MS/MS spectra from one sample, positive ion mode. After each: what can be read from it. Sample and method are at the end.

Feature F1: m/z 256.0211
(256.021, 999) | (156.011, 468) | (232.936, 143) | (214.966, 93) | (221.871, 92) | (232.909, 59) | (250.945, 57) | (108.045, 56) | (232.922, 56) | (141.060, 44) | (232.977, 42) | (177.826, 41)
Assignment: Not annotated. tR 367 s.

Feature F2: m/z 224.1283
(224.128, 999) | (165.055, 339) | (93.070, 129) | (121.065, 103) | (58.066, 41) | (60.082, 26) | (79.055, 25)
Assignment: Ion formula C12H18NO3+; adduct and structure open. Confidence 1.00. tR 367 s.
Peaks: m/z 58.066 C3H8N+; m/z 60.082 C3H10N+; m/z 79.055 C6H7+; m/z 93.070 C7H9+; m/z 121.065 C8H9O+; m/z 165.055 C9H9O3+; m/z 224.128 precursor

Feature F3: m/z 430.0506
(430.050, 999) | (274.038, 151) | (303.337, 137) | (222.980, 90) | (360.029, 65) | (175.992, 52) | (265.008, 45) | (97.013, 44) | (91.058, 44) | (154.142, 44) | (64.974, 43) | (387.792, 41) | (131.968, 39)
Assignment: Unknown. tR 373 s.

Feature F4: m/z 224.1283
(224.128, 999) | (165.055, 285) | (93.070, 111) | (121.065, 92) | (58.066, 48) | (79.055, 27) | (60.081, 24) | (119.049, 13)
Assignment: Ion formula C12H18NO3+; adduct and structure open. Confidence 1.00. tR 374 s.
Peaks: m/z 58.066 C3H8N+; m/z 60.081 C3H10N+; m/z 79.055 C6H7+; m/z 93.070 C7H9+; m/z 119.049 C8H7O+; m/z 121.065 C8H9O+; m/z 165.055 C9H9O3+; m/z 224.128 precursor

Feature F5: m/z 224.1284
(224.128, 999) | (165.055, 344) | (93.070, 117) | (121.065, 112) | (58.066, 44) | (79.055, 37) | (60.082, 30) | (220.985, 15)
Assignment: Ion formula C12H18NO3+; adduct and structure open. Confidence 1.00. tR 380 s.
Peaks: m/z 58.066 C3H8N+; m/z 60.082 C3H10N+; m/z 79.055 C6H7+; m/z 93.070 C7H9+; m/z 121.065 C8H9O+; m/z 165.055 C9H9O3+; m/z 224.128 precursor
Ranked candidates for C12H18NO3 [M]+: tyrosine betaine, C[N+](C)(C)C(Cc1ccc(O)cc1)C(=O)O, p=0.10; C[N+](C)(C)CC(OC(=O)O)c1ccccc1 (in silico), p=0.05; other, p=0.85

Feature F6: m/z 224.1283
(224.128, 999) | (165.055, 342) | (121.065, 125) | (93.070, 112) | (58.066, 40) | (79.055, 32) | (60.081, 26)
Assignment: Ion formula C12H18NO3+; adduct and structure open. Confidence 1.00. tR 387 s.
Peaks: m/z 58.066 C3H8N+; m/z 60.081 C3H10N+; m/z 79.055 C6H7+; m/z 93.070 C7H9+; m/z 121.065 C8H9O+; m/z 165.055 C9H9O3+; m/z 224.128 precursor

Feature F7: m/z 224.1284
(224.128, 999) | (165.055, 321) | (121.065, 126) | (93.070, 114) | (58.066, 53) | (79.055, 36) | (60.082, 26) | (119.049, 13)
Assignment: Ion formula C12H18NO3+; adduct and structure open. Confidence 1.00. tR 393 s.
Peaks: m/z 58.066 C3H8N+; m/z 60.082 C3H10N+; m/z 79.055 C6H7+; m/z 93.070 C7H9+; m/z 119.049 C8H7O+; m/z 121.065 C8H9O+; m/z 165.055 C9H9O3+; m/z 224.128 precursor
Ranked candidates for C12H18NO3 [M]+: tyrosine betaine, C[N+](C)(C)C(Cc1ccc(O)cc1)C(=O)O, p=0.10; C[N+](C)(C)CC(OC(=O)O)c1ccccc1 (in silico), p=0.05; other, p=0.85

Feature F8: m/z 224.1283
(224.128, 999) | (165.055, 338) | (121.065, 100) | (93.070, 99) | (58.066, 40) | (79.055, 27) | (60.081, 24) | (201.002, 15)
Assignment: Ion formula C12H18NO3+; adduct and structure open. Confidence 1.00. tR 398 s.
Peaks: m/z 58.066 C3H8N+; m/z 60.081 C3H10N+; m/z 79.055 C6H7+; m/z 93.070 C7H9+; m/z 121.065 C8H9O+; m/z 165.055 C9H9O3+; m/z 224.128 precursor

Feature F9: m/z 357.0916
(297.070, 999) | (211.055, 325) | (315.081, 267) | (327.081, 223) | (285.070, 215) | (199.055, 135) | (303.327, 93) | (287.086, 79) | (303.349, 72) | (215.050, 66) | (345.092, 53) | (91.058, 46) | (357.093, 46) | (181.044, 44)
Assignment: Not annotated. tR 402 s.

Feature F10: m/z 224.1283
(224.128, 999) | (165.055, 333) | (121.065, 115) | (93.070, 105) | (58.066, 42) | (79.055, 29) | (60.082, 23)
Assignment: Ion formula C12H18NO3+; adduct and structure open. Confidence 1.00. tR 404 s.
Peaks: m/z 58.066 C3H8N+; m/z 60.082 C3H10N+; m/z 79.055 C6H7+; m/z 93.070 C7H9+; m/z 121.065 C8H9O+; m/z 165.055 C9H9O3+; m/z 224.128 precursor
Ranked candidates for C12H18NO3 [M]+: tyrosine betaine, C[N+](C)(C)C(Cc1ccc(O)cc1)C(=O)O, p=0.10; C[N+](C)(C)CC(OC(=O)O)c1ccccc1 (in silico), p=0.05; other, p=0.85

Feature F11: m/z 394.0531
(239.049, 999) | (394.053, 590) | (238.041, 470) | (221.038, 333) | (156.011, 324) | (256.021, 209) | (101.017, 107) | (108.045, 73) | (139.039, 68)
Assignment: Unknown. tR 405 s.

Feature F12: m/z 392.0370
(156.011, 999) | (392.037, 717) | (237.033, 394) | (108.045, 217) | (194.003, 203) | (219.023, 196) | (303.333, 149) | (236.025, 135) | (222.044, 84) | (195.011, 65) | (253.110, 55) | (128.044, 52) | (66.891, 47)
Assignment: No annotation. tR 408 s.

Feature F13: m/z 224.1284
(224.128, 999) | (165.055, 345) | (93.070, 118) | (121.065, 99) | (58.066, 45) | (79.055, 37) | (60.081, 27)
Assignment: Ion formula C12H18NO3+; adduct and structure open. Confidence 1.00. tR 410 s.
Peaks: m/z 58.066 C3H8N+; m/z 60.081 C3H10N+; m/z 79.055 C6H7+; m/z 93.070 C7H9+; m/z 121.065 C8H9O+; m/z 165.055 C9H9O3+; m/z 224.128 precursor
Ranked candidates for C12H18NO3 [M]+: tyrosine betaine, C[N+](C)(C)C(Cc1ccc(O)cc1)C(=O)O, p=0.10; C[N+](C)(C)CC(OC(=O)O)c1ccccc1 (in silico), p=0.05; other, p=0.85

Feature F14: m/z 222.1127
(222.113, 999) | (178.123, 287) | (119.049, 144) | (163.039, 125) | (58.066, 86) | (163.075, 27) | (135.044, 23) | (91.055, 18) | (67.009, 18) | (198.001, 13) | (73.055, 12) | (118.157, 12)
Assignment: Ion formula C12H16NO3+; adduct and structure open. Confidence 1.00. tR 415 s.
Peaks: m/z 58.066 C3H8N+; m/z 91.055 C7H7+; m/z 119.049 C8H7O+; m/z 135.044 C8H7O2+; m/z 163.039 C9H7O3+; m/z 163.075 C10H11O2+; m/z 178.123 C11H16NO+; m/z 222.113 precursor
Ranked candidates for C12H16NO3 [M]+: C[N+](C)(C)CC(=O)c1ccc(C(=O)O)cc1 (in silico), p=0.09; C[N+](C)(C)C(C(=O)O)C(=O)c1ccccc1 (in silico), p=0.07; other, p=0.84

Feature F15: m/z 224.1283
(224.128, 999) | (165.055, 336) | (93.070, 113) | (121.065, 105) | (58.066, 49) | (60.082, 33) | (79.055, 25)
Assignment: Ion formula C12H18NO3+; adduct and structure open. Confidence 1.00. tR 416 s.
Peaks: m/z 58.066 C3H8N+; m/z 60.082 C3H10N+; m/z 79.055 C6H7+; m/z 93.070 C7H9+; m/z 121.065 C8H9O+; m/z 165.055 C9H9O3+; m/z 224.128 precursor

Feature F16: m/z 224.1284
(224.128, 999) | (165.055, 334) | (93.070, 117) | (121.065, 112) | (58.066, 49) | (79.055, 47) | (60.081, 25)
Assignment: Ion formula C12H18NO3+; adduct and structure open. Confidence 1.00. tR 422 s.
Peaks: m/z 58.066 C3H8N+; m/z 60.081 C3H10N+; m/z 79.055 C6H7+; m/z 93.070 C7H9+; m/z 121.065 C8H9O+; m/z 165.055 C9H9O3+; m/z 224.128 precursor

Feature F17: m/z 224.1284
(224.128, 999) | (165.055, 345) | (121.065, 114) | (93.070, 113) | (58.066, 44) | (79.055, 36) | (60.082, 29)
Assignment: Ion formula C12H18NO3+; adduct and structure open. Confidence 1.00. tR 428 s.
Peaks: m/z 58.066 C3H8N+; m/z 60.082 C3H10N+; m/z 79.055 C6H7+; m/z 93.070 C7H9+; m/z 121.065 C8H9O+; m/z 165.055 C9H9O3+; m/z 224.128 precursor
Ranked candidates for C12H18NO3 [M]+: tyrosine betaine, C[N+](C)(C)C(Cc1ccc(O)cc1)C(=O)O, p=0.10; C[N+](C)(C)CC(OC(=O)O)c1ccccc1 (in silico), p=0.05; other, p=0.85

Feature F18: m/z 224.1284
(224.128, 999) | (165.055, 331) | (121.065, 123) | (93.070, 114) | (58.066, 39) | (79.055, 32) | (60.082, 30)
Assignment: Ion formula C12H18NO3+; adduct and structure open. Confidence 1.00. tR 434 s.
Peaks: m/z 58.066 C3H8N+; m/z 60.082 C3H10N+; m/z 79.055 C6H7+; m/z 93.070 C7H9+; m/z 121.065 C8H9O+; m/z 165.055 C9H9O3+; m/z 224.128 precursor
Ranked candidates for C12H18NO3 [M]+: tyrosine betaine, C[N+](C)(C)C(Cc1ccc(O)cc1)C(=O)O, p=0.10; C[N+](C)(C)CC(OC(=O)O)c1ccccc1 (in silico), p=0.05; other, p=0.85

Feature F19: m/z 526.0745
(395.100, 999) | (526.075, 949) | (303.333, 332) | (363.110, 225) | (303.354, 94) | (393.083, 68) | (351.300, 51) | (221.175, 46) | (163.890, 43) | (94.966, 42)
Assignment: No annotation. tR 435 s.

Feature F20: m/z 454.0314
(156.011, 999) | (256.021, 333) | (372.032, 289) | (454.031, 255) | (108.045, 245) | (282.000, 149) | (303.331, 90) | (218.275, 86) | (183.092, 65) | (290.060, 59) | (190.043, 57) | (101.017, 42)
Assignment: Unknown. tR 438 s.

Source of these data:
MS platform: Orbitrap QExactive HF
Preparation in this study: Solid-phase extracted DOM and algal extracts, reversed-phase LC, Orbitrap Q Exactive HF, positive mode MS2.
Run type: pooled QC
Project: DOM Interlab-LCMS 2021 - lab15
